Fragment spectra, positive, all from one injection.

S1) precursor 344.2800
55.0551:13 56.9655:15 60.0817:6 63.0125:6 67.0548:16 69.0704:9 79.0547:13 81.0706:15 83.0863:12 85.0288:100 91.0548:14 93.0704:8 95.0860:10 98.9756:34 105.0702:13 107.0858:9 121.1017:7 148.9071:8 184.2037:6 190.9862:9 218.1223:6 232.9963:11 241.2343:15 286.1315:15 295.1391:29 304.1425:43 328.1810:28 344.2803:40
Ion formula C19H38NO4+; adduct and structure open. Class: Fatty Acyls. (p = 0.94). It comes off at 331 s.
Annotated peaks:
m/z 344.2803 precursor
m/z 121.1017 C9H13+
m/z 107.0858 C8H11+
m/z 105.0702 C8H9+
m/z 95.0860 C7H11+
m/z 93.0704 C7H9+
m/z 91.0548 C7H7+
m/z 85.0288 C4H5O2+
m/z 83.0863 C6H11+
m/z 81.0706 C6H9+
m/z 79.0547 C6H7+
m/z 69.0704 C5H9+
m/z 67.0548 C5H7+
m/z 60.0817 C3H10N+
m/z 55.0551 C4H7+

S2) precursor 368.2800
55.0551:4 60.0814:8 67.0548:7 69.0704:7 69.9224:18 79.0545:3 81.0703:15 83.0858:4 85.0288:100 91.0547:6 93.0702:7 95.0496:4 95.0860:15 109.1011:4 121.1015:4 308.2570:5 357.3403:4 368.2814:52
Ion formula C21H38NO4+; adduct and structure open. Class: Fatty Acyls. (p = 1.00). It comes off at 332 s.
Annotated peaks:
m/z 368.2814 precursor
m/z 308.2570 C19H34NO2+ (C2H4O2 lost)
m/z 109.1011 C8H13+
m/z 95.0860 C7H11+
m/z 93.0702 C7H9+
m/z 91.0547 C7H7+
m/z 85.0288 C4H5O2+
m/z 83.0858 C6H11+
m/z 81.0703 C6H9+
m/z 69.0704 C5H9+
m/z 67.0548 C5H7+
m/z 60.0814 C3H10N+

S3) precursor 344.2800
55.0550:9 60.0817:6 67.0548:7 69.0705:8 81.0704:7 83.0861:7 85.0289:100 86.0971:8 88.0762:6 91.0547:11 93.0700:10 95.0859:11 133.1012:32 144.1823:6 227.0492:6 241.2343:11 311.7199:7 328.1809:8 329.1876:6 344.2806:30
Ion formula C19H38NO4+; adduct and structure open. Class: Fatty Acyls. (p = 0.98). It comes off at 332 s.
Annotated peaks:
m/z 344.2806 precursor
m/z 133.1012 C10H13+
m/z 95.0859 C7H11+
m/z 93.0700 C7H9+
m/z 91.0547 C7H7+
m/z 88.0762 C4H10NO+
m/z 86.0971 C5H12N+
m/z 85.0289 C4H5O2+
m/z 83.0861 C6H11+
m/z 81.0704 C6H9+
m/z 69.0705 C5H9+
m/z 67.0548 C5H7+
m/z 60.0817 C3H10N+
m/z 55.0550 C4H7+

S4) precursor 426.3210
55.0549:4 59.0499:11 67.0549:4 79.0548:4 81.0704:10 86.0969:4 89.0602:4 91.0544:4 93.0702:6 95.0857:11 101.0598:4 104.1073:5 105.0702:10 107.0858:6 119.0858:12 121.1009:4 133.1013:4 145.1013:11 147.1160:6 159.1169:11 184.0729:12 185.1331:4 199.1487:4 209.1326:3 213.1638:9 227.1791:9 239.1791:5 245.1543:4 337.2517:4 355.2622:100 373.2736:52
Ion formula C24H44NO5+; adduct and structure open. Class: Steroids and steroid derivatives. (p = 1.00). It comes off at 333 s.
Annotated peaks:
m/z 373.2736 C24H37O3+ (2 H2O + NH3 lost)
m/z 355.2622 C24H35O2+ (H9NO3 lost)
m/z 227.1791 C17H23+
m/z 213.1638 C16H21+
m/z 199.1487 C15H19+
m/z 185.1331 C14H17+
m/z 159.1169 C12H15+
m/z 147.1160 C11H15+
m/z 145.1013 C11H13+
m/z 121.1009 C9H13+
m/z 119.0858 C9H11+
m/z 107.0858 C8H11+
m/z 105.0702 C8H9+
m/z 101.0598 C5H9O2+
m/z 95.0857 C7H11+
m/z 93.0702 C7H9+
m/z 81.0704 C6H9+
m/z 79.0548 C6H7+
m/z 59.0499 C3H7O+

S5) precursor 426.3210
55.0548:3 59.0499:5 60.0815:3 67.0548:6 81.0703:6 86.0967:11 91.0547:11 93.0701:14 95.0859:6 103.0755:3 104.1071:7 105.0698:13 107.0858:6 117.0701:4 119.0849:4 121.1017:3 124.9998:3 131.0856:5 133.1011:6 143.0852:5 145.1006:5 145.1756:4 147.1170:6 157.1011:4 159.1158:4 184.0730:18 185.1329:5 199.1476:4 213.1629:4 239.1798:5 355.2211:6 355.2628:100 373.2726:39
Ion formula C24H44NO5+; adduct and structure open. Class: Steroids and steroid derivatives. (p = 1.00). It comes off at 334 s.
Annotated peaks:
m/z 373.2726 C24H37O3+ (2 H2O + NH3 lost)
m/z 355.2628 C24H35O2+ (H9NO3 lost)
m/z 213.1629 C16H21+
m/z 185.1329 C14H17+
m/z 159.1158 C12H15+
m/z 157.1011 C12H13+
m/z 147.1170 C11H15+
m/z 145.1006 C11H13+
m/z 143.0852 C11H11+
m/z 133.1011 C10H13+
m/z 131.0856 C10H11+
m/z 119.0849 C9H11+
m/z 107.0858 C8H11+
m/z 105.0698 C8H9+
m/z 95.0859 C7H11+
m/z 93.0701 C7H9+
m/z 91.0547 C7H7+
m/z 81.0703 C6H9+
m/z 67.0548 C5H7+
m/z 59.0499 C3H7O+

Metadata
Organism: Papio
MS platform: Q Exactive
Study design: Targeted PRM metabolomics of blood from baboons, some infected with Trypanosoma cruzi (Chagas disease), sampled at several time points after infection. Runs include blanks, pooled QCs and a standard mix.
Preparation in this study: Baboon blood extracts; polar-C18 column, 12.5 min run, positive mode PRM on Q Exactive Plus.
Material: blood
Method: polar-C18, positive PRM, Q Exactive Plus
Dataset: Massive UTEP BB Pos PRM 04192019
